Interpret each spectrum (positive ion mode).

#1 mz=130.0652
130.0654 100 C9H8N+ precursor
103.0546 33 C8H7+
77.0389 24 C6H5+
56.9429 11
128.0500 6
51.0233 2 C4H3+
72.9375 2
Ion formula C9H8N+; adduct and structure open.

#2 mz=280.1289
200.0715 100 C12H10NO2+
175.0870 86 C10H11N2O+
87.0552 39 C3H7N2O+
120.0807 34 C8H10N+
130.0652 32 C9H8N+
166.0853 21 C9H12NO2+
91.0547 19 C7H7+
246.0754 18
221.0937 14
172.0775 13
182.0617 11
70.0285 10
103.0548 10 C8H7+
131.0477 9
217.0964 7 C12H13N2O2+
149.0617 6
107.0504 6
228.0643 5
190.0871 5
196.0055 5
221.0064 5
98.0236 4 C4H4NO2+
158.0904 4
96.9741 4
218.8713 4
216.8723 4
Formula C13H17N3O4, ion [M+H]+. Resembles asparaginyl-phenylalanine (NC(=O)CC(N)C(=O)NC(Cc1ccccc1)C(=O)O) but not peak for peak; possibly an isomer. Belongs to Organic acids and derivatives / Carboxylic acids and derivatives. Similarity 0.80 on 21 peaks.

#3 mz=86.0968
44.0501 100 C2H6N+
41.0393 64 C3H5+
56.0500 56 C3H6N+
57.0578 56
69.0699 12 C5H9+
42.0342 9 C2H4N+
86.0960 9 C5H12N+ precursor
58.9953 8
43.0543 7 C3H7+
44.9917 5
58.0657 5 C3H8N+
56.9347 4
C5H12N+; most likely C5H11N as [M+H]+. No structure assigned.

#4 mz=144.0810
144.0807 100 C10H10N+ precursor
117.0693 47 C9H9+
127.0540 23 C10H7+
115.0541 21 C9H7+
91.0544 11 C7H7+
128.0511 6
116.0544 6
77.0387 4 C6H5+
103.0542 3 C8H7+
118.0646 3 C8H8N+
89.0386 2 C7H5+
142.0651 2
Ion formula C10H10N+; adduct and structure open.

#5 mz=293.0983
132.0658 100 C5H10NO3+
160.0605 85 C6H10NO4+
88.0397 13 C3H6NO2+
86.0602 12 C4H8NO+
114.0555 9 C5H8NO2+
102.0547 7 C4H8NO2+
60.0448 7 C2H6NO+
74.0609 5 C3H8NO+
C10H16N2O8, seen as [M+H]+. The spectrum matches EDTA, O=C(O)CN(CCN(CC(=O)O)CC(=O)O)CC(=O)O (MSI level 2). (Carboxylic acids and derivatives).

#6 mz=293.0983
132.0652 100 C5H10NO3+
160.0606 91 C6H10NO4+
88.0392 24 C3H6NO2+
114.0548 12 C5H8NO2+
74.0604 8 C3H8NO+
60.0451 7 C2H6NO+
86.0600 6 C4H8NO+
56.0509 6
Neutral formula C10H16N2O8 ([M+H]+); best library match EDTA, SMILES C(C(=O)O)N(CCN(CC(=O)O)CC(=O)O)CC(=O)O. Class: Carboxylic acids and derivatives.

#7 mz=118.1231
44.0500 100 C2H6N+
58.0653 90 C3H8N+
59.0730 83
72.0810 69 C4H10N+
45.0340 53 C2H5O+
100.1120 46 C6H14N+
118.1226 23 C6H16NO+ precursor
72.9365 20
46.0657 13 C2H8N+
74.0962 11 C4H12N+
71.9288 11
67.9352 7
73.9411 4
Level 3: C6H15NO | [M+H]+ | N,N-Diethylethanolamine or isomer | CCN(CC)CCO. Class: Organic nitrogen compounds > Organonitrogen compounds. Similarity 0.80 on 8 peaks.

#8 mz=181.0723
138.0663 100 C6H8N3O+
181.0722 66 C7H9N4O2+ precursor
110.0713 35 C5H8N3+
163.0615 33 C7H7N4O+
42.0343 24 C2H4N+
108.0555 20 C5H6N3+
137.0822 17 C6H9N4+
69.0450 15 C3H5N2+
67.0295 15 C3H3N2+
135.0665 14 C6H7N4+
83.0607 12 C4H7N2+
122.0585 9
113.0343 7 C4H5N2O2+
96.0556 5 C4H6N3+
[M+H]+, C7H8N4O2, Cn1cnc2c1c(=O)[nH]c(=O)n2C, Theobromine [level 2]. Belongs to Organoheterocyclic compounds / Imidazopyrimidines.

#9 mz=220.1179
90.0550 100 C3H8NO2+
98.0237 29 C4H4NO2+
124.0754 25 C7H10NO+
72.0442 23 C3H6NO+
57.0701 23 C4H9+
43.0187 22 C2H3O+
95.0485 13 C6H7O+
85.0651 12 C5H9O+
202.1067 12 C9H16NO4+
59.0493 11 C3H7O+
184.0957 10 C9H14NO3+
142.0843 10
69.0707 8 C5H9+
70.0289 8 C3H4NO+
45.0342 7 C2H5O+
103.0750 7 C5H11O2+
67.0542 6 C5H7+
74.0237 6 C2H4NO2+
56.9649 5
96.0794 5
41.0388 4 C3H5+
113.0590 4 C6H9O2+
116.0350 4 C4H6NO3+
pantothenic acid, C9H17NO5, [M+H]+, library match (level 2). SMILES CC(C)(CO)C(O)C(=O)NCCC(=O)O. (Organooxygen compounds).

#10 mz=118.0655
91.0546 100 C7H7+
118.0654 62 C8H8N+ precursor
65.0390 6 C5H5+
59.0734 5
58.0656 5
Ion formula C8H8N+; adduct and structure open. Class: Indoles and derivatives.

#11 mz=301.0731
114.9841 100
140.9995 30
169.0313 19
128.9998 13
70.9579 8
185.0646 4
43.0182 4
No annotation.

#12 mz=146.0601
118.0655 100 C8H8N+
91.0546 64 C7H7+
117.0576 16 C8H7N+•
Ion formula C9H8NO+; adduct and structure open. May be an in-source fragment.

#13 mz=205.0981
146.0605 100 C9H8NO+
118.0654 42 C8H8N+
144.0811 20 C10H10N+
188.0710 16 C11H10NO2+
132.0810 11 C9H10N+
159.0919 9 C10H11N2+ tryptophan immonium
170.0602 8 C11H8NO+
142.0653 6 C10H8N+
143.0730 5
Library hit: Tryptophan; C11H12N2O2; [M+H]+; NC(Cc1c[nH]c2ccccc12)C(=O)O. (Organoheterocyclic compounds / Indoles and derivatives).

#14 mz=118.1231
44.0502 100 C2H6N+
58.0658 87 C3H8N+
72.0812 79 C4H10N+
59.0732 67
100.1120 44 C6H14N+
45.0344 40 C2H5O+
74.0970 24 C4H12N+
118.1235 18 C6H16NO+ precursor
72.9369 14
46.0654 6 C2H8N+
67.9353 6
71.9297 5
70.0642 5 C4H8N+
[M+H]+ of C6H15NO. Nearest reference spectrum N,N-Diethylethanolamine, CCN(CC)CCO; the fit is partial, so an isomer is as likely. Belongs to Organic nitrogen compounds / Organonitrogen compounds. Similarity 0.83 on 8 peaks.

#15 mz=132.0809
117.0575 100 C8H7N+•
132.0809 56 C9H10N+ precursor
115.0542 42 C9H7+
105.0701 18 C8H9+
130.0652 15
77.0388 10 C6H5+
91.0543 6 C7H7+
93.0575 5
79.0544 5 C6H7+
Ion formula C9H10N+; adduct and structure open. May be an in-source fragment.

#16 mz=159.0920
132.0810 100 C9H10N+
130.0653 46 C9H8N+
117.0576 42 C8H7N+•
142.0652 36 C10H8N+
115.0542 32 C9H7+
159.0918 19 C10H11N2+ precursor
105.0702 5 C8H9+
C10H11N2+; most likely C10H10N2 as [M+H]+. No structure assigned.
Possible structures for C10H10N2 [M+H]+ (probability): 1,2,3,4-tetrahydropyrrolo[2,3-b]indole, c1ccc2c3c([nH]c2c1)NCC3 (0.15) | none of these (0.85)

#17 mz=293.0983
160.0603 100 C6H10NO4+
132.0656 99 C5H10NO3+
114.0560 23
144.0122 16
188.0029 15
160.0069 10
88.0396 10 C3H6NO2+
86.0601 7 C4H8NO+
56.0497 7 C3H6N+
74.0590 4 C3H8NO+
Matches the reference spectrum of EDTA. Formula C10H16N2O8, ion [M+H]+, structure O=C(O)CN(CCN(CC(=O)O)CC(=O)O)CC(=O)O. (Organic acids and derivatives > Carboxylic acids and derivatives).

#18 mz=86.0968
44.0501 100 C2H6N+
57.0576 61
41.0393 50 C3H5+
56.0496 38 C3H6N+
58.0655 13 C3H8N+
42.0344 8 C2H4N+
69.0694 8 C5H9+
43.0547 7 C3H7+
71.0737 5
57.9435 5
C5H12N+; most likely C5H11N as [M+H]+. No structure assigned.
Possible structures for C5H11N [M+H]+ (probability): pentan-2-imine, CCCC(C)=N (0.13) | 2-methylbutan-1-imine, CCC(C)C=N (0.03) | none of these (0.84)

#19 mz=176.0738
55.0550 100 C4H7+
58.9956 98 C2H3S+
72.0816 78 C4H10N+
87.0263 76 C4H7S+
74.0068 26 C2H4NS+
86.9904 17 C3H3OS+
76.0219 14 C2H6NS+
43.0548 13 C3H7+
130.0686 12 C6H12NS+
53.0400 11
44.9802 9 CHS+
82.9784 8
85.0116 7 C4H5S+
68.0503 7 C4H6N+
134.8942 6
104.9997 6 C3H5O2S+
116.9938 5
148.0362 5
73.0294 4
119.0598 4
46.9949 4 CH3S+
C7H14NO2S+; most likely C7H13NO2S as [M+H]+. No structure assigned. Class: Carboxylic acids and derivatives.
Possible structures for C7H13NO2S [M+H]+ (probability): 2-propan-2-yl-1,3-thiazolidine-4-carboxylic acid, CC(C)C1NC(C(=O)O)CS1 (0.30) | 5,6-dimethylthiomorpholine-3-carboxylic acid, CC1NC(C(=O)O)CSC1C (0.10) | CC1(C)CNC(C(=O)O)CS1 (in silico) (0.06) | 2-propyl-1,3-thiazolidine-4-carboxylic acid, CCCC1NC(C(=O)O)CS1 (0.03) | none of these (0.51)

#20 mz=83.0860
55.0544 100 C4H7+
54.9474 18
53.9393 17
41.0386 17 C3H5+
43.0559 12
53.0392 6 C4H5+
42.0332 5
56.9426 4
Ion formula C6H11+; adduct and structure open.

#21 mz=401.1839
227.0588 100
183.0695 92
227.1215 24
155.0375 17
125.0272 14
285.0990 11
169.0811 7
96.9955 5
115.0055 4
No annotation.

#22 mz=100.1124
55.0547 100 C4H7+
72.9372 68
71.9294 55
44.0498 47 C2H6N+
55.9346 35
100.1115 18 C6H14N+ precursor
72.0808 16 C4H10N+
71.9517 15
41.0394 11 C3H5+
44.0134 11
56.0493 11 C3H6N+
42.0345 10 C2H4N+
58.0288 5
51.9412 5
59.0084 4
C6H14N+; most likely C6H13N as [M+H]+. No structure assigned.
Possible structures for C6H13N [M+H]+ (probability): CC1CCCCN1 (0.23) | 4-Methylpiperidine, CC1CCNCC1 (0.06) | Hexamethyleneimine, C1CCCNCC1 (0.05) | Cyclohexylamine, NC1CCCCC1 (0.05) | none of these (0.61)

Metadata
Source: Homo sapiens
Instrument: 6545 Q-TOF LC/MS
Dose: 30 uL injection
Dataset: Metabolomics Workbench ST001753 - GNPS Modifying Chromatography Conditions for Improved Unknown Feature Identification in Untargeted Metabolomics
